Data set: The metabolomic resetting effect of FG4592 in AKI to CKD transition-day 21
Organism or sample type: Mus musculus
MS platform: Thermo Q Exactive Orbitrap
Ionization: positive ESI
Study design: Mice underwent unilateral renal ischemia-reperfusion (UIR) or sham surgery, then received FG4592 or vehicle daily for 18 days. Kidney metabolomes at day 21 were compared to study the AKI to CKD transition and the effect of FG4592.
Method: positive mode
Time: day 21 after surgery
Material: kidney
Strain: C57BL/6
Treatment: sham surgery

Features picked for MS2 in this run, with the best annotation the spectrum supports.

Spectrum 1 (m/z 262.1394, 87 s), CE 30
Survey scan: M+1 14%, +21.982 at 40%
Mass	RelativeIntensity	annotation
70.0659	81	C4H8N+ (loss of C6H12N2O5)
84.0813	124	C5H10N+ (loss of C5H10N2O5)
104.1073	1000	C5H14NO+ (loss of C5H6N2O4)
105.1105	34
115.0868	62	C5H11N2O+ (loss of C5H9NO4)
116.0708	206	C5H10NO2+ (loss of C5H10N2O3)
130.0503	43	C5H8NO3+ (loss of C5H12N2O2)
130.0864	66	C6H12NO2+ (loss of C4H8N2O3)
133.0972	95	C5H13N2O2+ (loss of C5H7NO3)
147.1128	103	C6H15N2O2+ (loss of C4H5NO3)
164.9300	102
199.1078	98	C9H15N2O3+ (loss of CH5NO2)
245.1123	39
262.1407	52	C10H20N3O5+ (precursor)
Annotation: Best ion formula, uncertain: C10H20N3O5+. Class: Carboxylic acids and derivatives.
Ranked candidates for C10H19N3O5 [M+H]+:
  N5-((S)-4-Amino-1-carboxybutyl)-glutamine, NCCCC(NC(=O)CCC(N)C(=O)O)C(=O)O 0.19
  NCCCC(NC(=O)C(N)CCC(=O)O)C(=O)O 0.10
  NC(CCCNC(=O)CCC(N)C(=O)O)C(=O)O 0.04
  Aspartylysine, NCCCCC(NC(=O)CC(N)C(=O)O)C(=O)O 0.03
  not listed 0.64

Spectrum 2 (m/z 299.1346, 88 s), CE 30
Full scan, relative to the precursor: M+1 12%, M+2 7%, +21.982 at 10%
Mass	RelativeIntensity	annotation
84.0449	73	C4H6NO+
109.0763	393	C6H9N2+ (loss of C6H10N2O5)
124.0869	67	C6H10N3+ (loss of C6H9NO5)
126.1027	94	C6H12N3+ (loss of C6H7NO5)
153.0657	113	C7H9N2O2+ (loss of C5H10N2O3)
170.0923	508	C7H12N3O2+ (loss of C5H7NO3)
192.1131	205	C10H14N3O+ (loss of C2H5NO4)
210.1237	309	C10H16N3O2+ (loss of C2H3NO3)
236.1032	52	C11H14N3O3+ (loss of CH5NO2)
238.1186	149	C11H16N3O3+ (loss of CH3NO2)
253.1293	88	C11H17N4O3+ (loss of CH2O2)
254.1131	233
282.1078	130
299.1349	1000	C12H19N4O5+ (precursor)
Annotation: Ion C12H19N4O5+, likely [M+H]+ of C12H18N4O5; structure open.
Ranked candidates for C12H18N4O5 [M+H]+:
  Cn1cncc1CC(NC(=O)CCC(N)C(=O)O)C(=O)O (in silico) 0.15
  not listed 0.85

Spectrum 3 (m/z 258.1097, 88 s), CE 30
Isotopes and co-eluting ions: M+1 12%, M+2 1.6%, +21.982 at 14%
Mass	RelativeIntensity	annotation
86.0969	43	C5H12N+ (loss of C3H9O6P)
104.1073	1000	C5H14NO+ (loss of C3H7O5P)
105.1105	31
124.9999	62	C2H6O4P+ (loss of C6H15NO2)
134.0448	33
184.0734	64	C5H15NO4P+ (loss of C3H6O2)
258.1098	112	C8H21NO6P+ (precursor)
Annotation: [M+H]+ of Glycero-3-phosphocholine (C8H20NO6P); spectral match. C[N+](C)(C)CCOP(=O)([O-])OCC(O)CO

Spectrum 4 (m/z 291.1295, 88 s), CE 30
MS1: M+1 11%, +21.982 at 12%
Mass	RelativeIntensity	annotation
70.0657	592	C4H8N+
88.0398	197	C3H6NO2+
104.1073	481	C5H14NO+ (loss of C5H5N3O5)
115.0868	303	C5H11N2O+ (loss of C5H8N2O5)
116.0708	1000	C5H10NO2+ (piece *CCCC(N)C(=O)O)
133.0972	350	C5H13N2O2+ (piece *NCCCC(N)C(=O)O)
158.0560	257	C5H8N3O3+ (loss of C5H11NO3)
158.0922	304	C6H12N3O2+ (piece *C(=N)NCCCC(N)C(=O)O)
159.0764	386	C6H11N2O3+ (loss of C4H8N2O3)
176.0665	538	C5H10N3O4+ (piece *NC(=N)NC(CC(=O)O)C(=O)O)
228.0976	206	C9H14N3O4+ (loss of CH5NO2)
246.1082	217	C9H16N3O5+ (loss of CH3NO)
273.1190	161	C10H17N4O5+ (loss of H2O)
291.1297	898	C10H19N4O6+ (precursor)
Annotation: C10H18N4O6, seen as [M+H]+; assigned to Argininosuccinic acid, N=C(NCCCC(N)C(=O)O)NC(CC(=O)O)C(=O)O.
Ranked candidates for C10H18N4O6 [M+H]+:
  Argininosuccinic acid, N=C(NCCCC(N)C(=O)O)NC(CC(=O)O)C(=O)O 0.99
  not listed 0.01

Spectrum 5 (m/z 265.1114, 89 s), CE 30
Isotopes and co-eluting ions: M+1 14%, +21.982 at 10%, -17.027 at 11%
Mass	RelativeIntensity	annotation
81.0453	24
104.1073	74
122.0714	1000	C6H8N3+ (loss of C6H9NOS)
123.0750	38
144.0478	249	C6H10NOS+ (loss of C6H7N3)
Annotation: The ion is C12H17N4OS+.

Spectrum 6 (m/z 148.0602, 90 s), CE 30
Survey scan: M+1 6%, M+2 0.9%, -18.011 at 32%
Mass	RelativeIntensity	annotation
84.0449	1000	C4H6NO+ (loss of CH2O2 + H2O)
85.0289	21	C4H5O2+ (loss of CH5NO2)
85.0480	24
102.0553	410	C4H8NO2+ (loss of CH2O2)
130.0499	351	C5H8NO3+ (loss of H2O)
148.0603	101	C5H10NO4+ (precursor)
Annotation: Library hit: glutamic acid; C5H9NO4; [M+H]+; NC(CCC(=O)O)C(=O)O.

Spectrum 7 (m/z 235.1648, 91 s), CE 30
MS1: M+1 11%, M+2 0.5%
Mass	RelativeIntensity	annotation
118.0864	1000	C5H12NO2+ (loss of C5H11NO2)
119.0899	32
Annotation: The ion is C10H23N2O4+.

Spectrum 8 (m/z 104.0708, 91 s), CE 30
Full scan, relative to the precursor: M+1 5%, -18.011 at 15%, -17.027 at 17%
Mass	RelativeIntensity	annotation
58.0659	92
60.0815	83	C3H10N+ (loss of CO2)
69.0341	237	C4H5O+ (loss of H2O + NH3)
86.0605	261	C4H8NO+ (loss of H2O)
87.0445	1000	C4H7O2+ (loss of NH3)
88.0478	25
104.0709	76	C4H10NO2+ (precursor)
Annotation: Putatively gamma-Aminobutyric acid (C4H9NO2, [M+H]+): NCCCC(=O)O The spectrum does not separate it from 3-aminoisobutanoic acid (CC(CN)C(=O)O).

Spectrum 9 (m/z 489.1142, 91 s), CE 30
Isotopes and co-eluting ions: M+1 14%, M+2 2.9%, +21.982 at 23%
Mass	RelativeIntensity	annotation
112.0507	24	C4H6N3O+ (piece *n1ccc(N)nc1=O)
184.0732	505	C5H15NO4P+ phosphocholine head group
226.0820	55	C9H12N3O4+ (piece *CC1OC(n2ccc(N)nc2=O)C(O)C1O)
246.0289	24
264.0395	1000
265.0426	29
280.0941	39	C12H14N3O5+
360.0602	94	C12H15N3O8P+ (loss of C2H12NO3P)
378.0709	22
Annotation: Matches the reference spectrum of Citicoline. Formula C14H26N4O11P2, ion [M+H]+, structure C[N+](C)(C)CCOP(=O)([O-])OP(=O)(O)OCC1OC(n2ccc(N)nc2=O)C(O)C1O.

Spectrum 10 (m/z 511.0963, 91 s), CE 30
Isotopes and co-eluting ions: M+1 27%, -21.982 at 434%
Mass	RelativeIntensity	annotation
86.0969	247	C5H12N+
104.1073	92	C5H14NO+ choline
134.0325	321	C4H5N3NaO+
146.9816	148	C2H5NaO4P+
206.0552	344
213.9986	35
226.0820	141
226.9479	1000
268.0107	82
286.0214	106
322.9690	76
328.0302	187
340.9795	87
452.0229	75	C11H17N3NaO11P2+ (loss of C3H9N)
Annotation: Citicoline, C14H26N4O11P2, [M+Na]+, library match (level 2). SMILES C[N+](C)(C)CCOP(=O)([O-])OP(=O)(O)OCC1OC(n2ccc(N)nc2=O)C(O)C1O

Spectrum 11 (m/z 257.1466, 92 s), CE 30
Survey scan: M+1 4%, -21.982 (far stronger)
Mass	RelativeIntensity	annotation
140.0681	1000	C5H11NNaO2+ (loss of C5H11NO2)
141.0719	26
240.0535	31
257.1464	22	C10H22N2NaO4+ (precursor)
Annotation: The ion is C10H22N2NaO4+.

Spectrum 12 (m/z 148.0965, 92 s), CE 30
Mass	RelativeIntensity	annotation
58.0659	36
84.0449	1000	C4H6NO+ (loss of C2H8O2)
85.0289	23
85.0481	33
102.0553	387	C4H8NO2+ (loss of C2H6O)
130.0500	331
148.0968	164	C6H14NO3+ (precursor)
Annotation: The ion is C6H14NO3+.

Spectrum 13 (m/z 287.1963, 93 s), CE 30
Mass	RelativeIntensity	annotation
140.0681	24
144.1019	1000	C7H14NO2+ (loss of C7H13NO2)
145.1055	41
158.1176	21
183.0289	30
Annotation: The ion is C14H27N2O4+.

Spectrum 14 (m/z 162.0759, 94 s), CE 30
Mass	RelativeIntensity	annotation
58.0658	662	C3H8N+ (loss of C3H4O4)
59.0736	470
60.0815	765	C3H10N+ (loss of C3H2O4)
84.0451	93	C4H6NO+ (loss of C2H6O3)
85.0290	163	C4H5O2+ (loss of C2H7NO2)
97.0290	124	C5H5O2+ (loss of CH7NO2)
98.0604	121	C5H8NO+ (loss of CH2O2 + H2O)
102.0553	1000	C4H8NO2+ (loss of C2H4O2)
102.0916	260
103.0393	897	C4H7O3+ (loss of C2H5NO)
116.0708	144	C5H10NO2+ (loss of CH2O2)
144.0654	235	C6H10NO3+ (loss of H2O)
162.0767	552	C6H12NO4+ (precursor)
Annotation: The ion is C6H12NO4+.
Ranked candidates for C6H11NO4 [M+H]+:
  3-aminoadipic acid, NC(CCC(=O)O)CC(=O)O 0.05
  Aminoadipate, NC(CCCC(=O)O)C(=O)O 0.04
  6-amino-4-hydroxy-6-oxohexanoic acid, NC(=O)CC(O)CCC(=O)O 0.04
  not listed 0.87

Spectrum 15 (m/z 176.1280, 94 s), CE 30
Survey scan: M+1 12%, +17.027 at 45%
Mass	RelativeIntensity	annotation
60.0452	14	C2H6NO+ (loss of C6H12O2)
60.0564	25
60.0815	173	C3H10N+ (loss of C5H8O3)
61.0404	21
70.0658	38	C4H8N+ (loss of C4H10O3)
71.0497	15	C4H7O+ (loss of C4H11NO2)
99.0444	76	C5H7O2+ (loss of C3H11NO)
113.0711	16
115.0869	14
116.0708	72	C5H10NO2+ (loss of C3H8O)
117.0547	51	C5H9O3+ (loss of C3H9N)
148.0969	12	C6H14NO3+ (loss of C2H4)
159.0764	40
176.1281	1000	C8H18NO3+ (precursor)
Annotation: Ion C8H18NO3+, likely [M+H]+ of C8H17NO3; structure open.

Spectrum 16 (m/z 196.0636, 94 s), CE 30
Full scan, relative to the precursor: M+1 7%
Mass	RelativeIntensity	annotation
98.0968	292	C6H12N+ (loss of H2O4S)
99.1000	12
116.1072	542	C6H14NO+ (loss of SO3)
117.1106	21
196.0638	1000	C6H14NO4S+ (precursor)
Annotation: Ion C6H14NO4S+, likely [M+H]+ of C6H13NO4S; structure open.

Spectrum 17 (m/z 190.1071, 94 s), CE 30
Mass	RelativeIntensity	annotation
60.0816	419	C3H10N+ (loss of C5H6O4)
62.0608	83	C2H8NO+ (loss of C6H8O3)
76.0398	32	C2H6NO2+ (loss of C6H10O2)
84.0449	38	C4H6NO+ (loss of C4H10O3)
113.0236	74	C5H5O3+ (loss of C3H11NO)
118.0864	37	C5H12NO2+ (loss of C3H4O2)
128.0708	66	C6H10NO2+ (loss of C2H6O2)
130.0500	357	C5H8NO3+ (loss of C3H8O)
131.0340	213	C5H7O4+ (loss of C3H9N)
131.0536	32
145.0609	28
149.0233	171
174.0760	48	C7H12NO4+ (loss of CH4)
190.1075	1000	C8H16NO4+ (precursor)
Annotation: The ion is C8H16NO4+.

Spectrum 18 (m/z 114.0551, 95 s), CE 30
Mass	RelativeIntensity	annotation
68.0501	1000	C4H6N+ (loss of CH2O2)
69.0534	29
69.0705	21
70.0294	25
70.0657	37
86.0605	34
86.0717	24
87.0445	30
91.0578	39
114.0552	414	C5H8NO2+ (precursor)
Annotation: The ion is C5H8NO2+. Class: Carboxylic acids and derivatives.
Ranked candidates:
  1-Pyrroline-5-carboxylic acid, O=C(O)C1CCC=N1 as [M+H]+ 0.35
  4-hydroxyproline, O=C(O)C1CC(O)CN1 as [M+H-H2O]+ 0.05
  Propargylglycine, C#CCC(N)C(=O)O as [M+H]+ 0.04
  Acetic acid, 2-(prop-2-ynylamino)-, C#CCNCC(=O)O as [M+H]+ 0.03
  not listed 0.53

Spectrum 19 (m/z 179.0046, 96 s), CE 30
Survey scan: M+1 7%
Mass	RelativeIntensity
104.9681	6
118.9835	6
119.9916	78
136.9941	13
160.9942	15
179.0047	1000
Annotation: [M+H]+, C5H11AsO2, [O-]C(=O)C[As+](C)(C)C, Arsenobetaine [level 2]

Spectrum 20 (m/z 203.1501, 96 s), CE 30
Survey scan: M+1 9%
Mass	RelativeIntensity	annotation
60.0451	31	C2H6NO+ (loss of C6H13N3O)
70.0657	192	C4H8N+ (loss of C4H11N3O2)
71.0610	43	C3H7N2+ (loss of C5H12N2O2)
72.0814	31	C4H10N+ (loss of C4H9N3O2)
88.0874	290	C3H10N3+ (loss of C5H9NO2)
115.0867	35	C5H11N2O+ (loss of C3H8N2O)
116.0708	394	C5H10NO2+ (loss of C3H9N3)
126.0551	35
133.0972	29	C5H13N2O2+ (loss of C3H6N2)
138.0549	55
144.0656	25
158.0924	84	C6H12N3O2+ (loss of C2H7N)
158.1287	211	C7H16N3O+ (loss of CH3NO)
203.1502	1000	C8H19N4O2+ (precursor)
Annotation: The ion is C8H19N4O2+. Class: Carboxylic acids and derivatives.

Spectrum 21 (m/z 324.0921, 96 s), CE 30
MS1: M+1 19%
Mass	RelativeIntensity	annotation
84.0449	295	C4H6NO+
97.0288	1000	C5H5O2+
126.0550	181	C6H8NO2+ (loss of C5H10O8)
130.0499	361	C5H8NO3+ (loss of C6H10O7)
180.0654	201	C9H10NO3+ (loss of C2H8O7)
206.0448	352	C10H8NO4+ (loss of CH10O6)
208.0602	246	C10H10NO4+ (loss of CH8O6)
224.0550	178	C10H10NO5+ (loss of CH8O5)
226.0703	318
242.0656	198	C10H12NO6+ (loss of CH6O4)
260.0763	458	C10H14NO7+ (loss of CH2O2 + H2O)
270.0608	440	C11H12NO7+ (loss of 3 H2O)
288.0712	873	C11H14NO8+ (loss of 2 H2O)
306.0816	438	C11H16NO9+ (loss of H2O)
Annotation: Level 3: related to the [M+H]+ ion of a known compound, O=CC(NC(CCC(=O)O)C(=O)O)C(O)C(O)C(O)CO, with +O -H2 (+13.9793 Da). That gives C11H17NO10 ([M+H]+). The scaffold is a hypothesis.

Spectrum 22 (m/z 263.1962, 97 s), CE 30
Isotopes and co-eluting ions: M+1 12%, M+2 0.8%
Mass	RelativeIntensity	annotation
132.1020	1000	C6H14NO2+ (loss of C6H13NO2)
133.1055	36
Annotation: The ion is C12H27N2O4+.

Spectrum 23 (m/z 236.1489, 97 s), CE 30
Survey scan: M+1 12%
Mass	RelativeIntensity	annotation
60.0815	15	C3H10N+ (loss of C7H12O5)
87.0444	16	C4H7O2+ (loss of C6H15NO3)
100.1124	33	C6H14N+ (loss of C4H8O5)
104.1073	118	C5H14NO+ (loss of C5H8O4)
118.0864	200	C5H12NO2+ (loss of C5H10O3)
119.0901	17
120.1021	69	C5H14NO2+ (loss of C5H8O3)
130.0500	12
131.0856	28
144.1019	32	C7H14NO2+ (loss of C3H8O3)
182.0809	12
200.0918	22
218.1023	55
236.1491	1000	C10H22NO5+ (precursor)
Annotation: The ion is C10H22NO5+.
Ranked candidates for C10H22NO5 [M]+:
  C[N+](C)(C)CC(=O)OCC(CO)(CO)CO (in silico) 0.08
  C[N+](C)(C)CC(O)CC(=O)OCC(O)CO (in silico) 0.07
  not listed 0.85

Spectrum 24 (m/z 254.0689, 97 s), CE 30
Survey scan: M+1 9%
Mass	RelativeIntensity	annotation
57.0343	104	C3H5O+ (loss of C5H11NO5S)
73.0290	157	C3H5O2+ (loss of C5H11NO4S)
85.0289	124	C4H5O2+ (loss of C4H11NO4S)
100.0219	285	C4H6NS+ (loss of C4H10O6)
115.0391	170	C5H7O3+ (loss of C3H9NO3S)
122.0272	1000	C3H8NO2S+ (loss of C5H8O4)
126.0221	96	C2H8NO3S+ (loss of C6H8O3)
133.0496	315	C5H9O4+ (loss of C3H7NO2S)
146.0270	556	C5H8NO2S+ (loss of C3H8O4)
172.0427	190	C7H10NO2S+ (loss of CH6O4)
174.1125	245	C8H16NO3+ (loss of SO3)
200.0378	107	C8H10NO3S+ (loss of 3 H2O)
218.0479	140	C8H12NO4S+ (loss of 2 H2O)
254.0688	114	C8H16NO6S+ (precursor)
Annotation: Ion C8H16NO6S+, likely [M+H]+ of C8H15NO6S; structure open.
Ranked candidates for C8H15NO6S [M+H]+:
  Ribose-cysteine, O=C(O)C1CSC(C(O)C(O)C(O)CO)N1 0.21
  O=C(O)C(CS)NC1OCC(O)C(O)C1O 0.14
  O=C(O)C(CS)NC1OC(CO)C(O)C1O 0.13
  not listed 0.52

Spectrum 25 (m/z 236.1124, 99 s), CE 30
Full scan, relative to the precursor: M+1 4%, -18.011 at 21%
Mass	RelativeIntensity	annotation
86.0605	139	C4H8NO+ (loss of C5H10O5)
87.0445	104	C4H7O2+ (loss of C5H11NO4)
97.0288	100	C5H5O2+ (loss of C4H13NO4)
98.0604	117	C5H8NO+ (loss of C4H10O5)
104.1073	339	C5H14NO+ (loss of C4H4O5)
118.0864	685	C5H12NO2+ (loss of C4H6O4)
119.0899	62
120.1020	197	C5H14NO2+ (loss of C4H4O4)
131.0855	67
164.0705	75	C9H10NO2+ (loss of H8O4)
182.0811	297	C9H12NO3+ (loss of 3 H2O)
200.0917	368	C9H14NO4+ (loss of 2 H2O)
218.1022	1000	C9H16NO5+ (loss of H2O)
236.1143	100	C9H18NO6+ (precursor)
Annotation: Ion C9H18NO6+, likely [M+H]+ of C9H17NO6; structure open.

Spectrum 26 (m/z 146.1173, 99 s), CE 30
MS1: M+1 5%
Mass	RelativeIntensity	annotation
60.0815	170	C3H10N+ (loss of C4H6O2)
82.0656	56	C5H8N+ (loss of C2H8O2)
84.0449	50	C4H6NO+ (loss of C3H10O)
84.0813	251	C5H10N+ (loss of C2H6O2)
87.0445	197	C4H7O2+ (loss of C3H9N)
99.0444	41
100.0760	736	C5H10NO+ (loss of C2H6O)
101.0171	42
101.0792	31
118.0654	33
128.0706	75
130.0498	52
130.0863	127	C6H12NO2+ (loss of CH4)
146.1175	1000	C7H16NO2+ (precursor)
Annotation: The ion is C7H16NO2+.

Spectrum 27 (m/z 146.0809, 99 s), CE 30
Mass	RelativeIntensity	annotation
60.0815	212	C3H10N+ (loss of C3H2O3)
71.0498	50	C4H7O+ (loss of C2H5NO2)
82.0657	79	C5H8N+ (loss of CH2O2 + H2O)
84.0449	74	C4H6NO+ (loss of C2H6O2)
84.0813	307	C5H10N+ (loss of CH2O3)
87.0446	231	C4H7O2+ (loss of C2H5NO)
99.0444	175	C5H7O2+ (loss of CH5NO)
100.0761	1000	C5H10NO+ (loss of CH2O2)
101.0171	57
127.0391	45
128.0708	122	C6H10NO2+ (loss of H2O)
130.0500	52	C5H8NO3+ (loss of CH4)
130.0864	157
146.0811	514	C6H12NO3+ (precursor)
Annotation: Ion C6H12NO3+, likely [M+H]+ of C6H11NO3; structure open.
Ranked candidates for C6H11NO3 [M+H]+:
  CN1CC(O)CC1C(=O)O 0.10
  O=C(O)C1CCC(O)CN1 0.03
  not listed 0.87

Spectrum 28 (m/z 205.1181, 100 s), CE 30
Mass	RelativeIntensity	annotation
57.0706	342	C4H9+ (loss of C4H8N2O4)
60.0815	104	C3H10N+ (loss of C5H7NO4)
82.0656	230	C5H8N+ (loss of C3H9NO4)
126.0550	106	C6H8NO2+ (loss of C2H9NO2)
127.0390	104	C6H7O3+ (loss of C2H10N2O)
128.0706	672	C6H10NO2+ (loss of C2H7NO2)
138.0549	226	C7H8NO2+ (loss of CH9NO2)
141.1021	966	C7H13N2O+ (loss of CH2O2 + H2O)
142.0862	338	C7H12NO2+ (loss of CH5NO2)
144.0655	110	C6H10NO3+ (loss of C2H7NO)
145.0971	100	C6H13N2O2+ (loss of C2H4O2)
149.0233	811
170.0811	453	C8H12NO3+ (loss of H2O + NH3)
187.1077	1000	C8H15N2O3+ (loss of H2O)
Annotation: The ion is C8H17N2O4+.

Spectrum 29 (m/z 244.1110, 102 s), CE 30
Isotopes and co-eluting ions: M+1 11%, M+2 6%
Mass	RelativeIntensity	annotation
60.0815	227	C3H10N+ (loss of C7H8N2O2S)
102.0917	24
126.0248	31
141.0480	1000	C6H9N2S+ (loss of C4H9NO2)
142.0520	33
200.1216	376	C9H18N3S+ (loss of CO2)
244.1106	27	C10H18N3O2S+ (precursor)
Annotation: The ion is C10H18N3O2S+. Class: Carboxylic acids and derivatives.

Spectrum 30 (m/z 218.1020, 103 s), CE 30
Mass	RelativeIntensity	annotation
74.0971	16	C4H12N+ (loss of C5H4O5)
84.0449	14	C4H6NO+ (loss of C5H10O4)
84.0813	12	C5H10N+ (loss of C4H6O5)
90.0555	23	C3H8NO2+ (loss of C6H8O3)
112.0760	61	C6H10NO+ (loss of C3H6O4)
128.0705	9	C6H10NO2+ (loss of C3H6O3)
130.0865	8	C6H12NO2+ (loss of C3H4O3)
144.1017	22	C7H14NO2+ (loss of C2H2O3)
148.0605	9	C5H10NO4+ (loss of C4H6O)
172.0969	32	C8H14NO3+ (loss of CH2O2)
175.1200	9
201.0868	13
201.1232	13
218.1024	1000	C9H16NO5+ (precursor)
Annotation: The ion is C9H16NO5+.
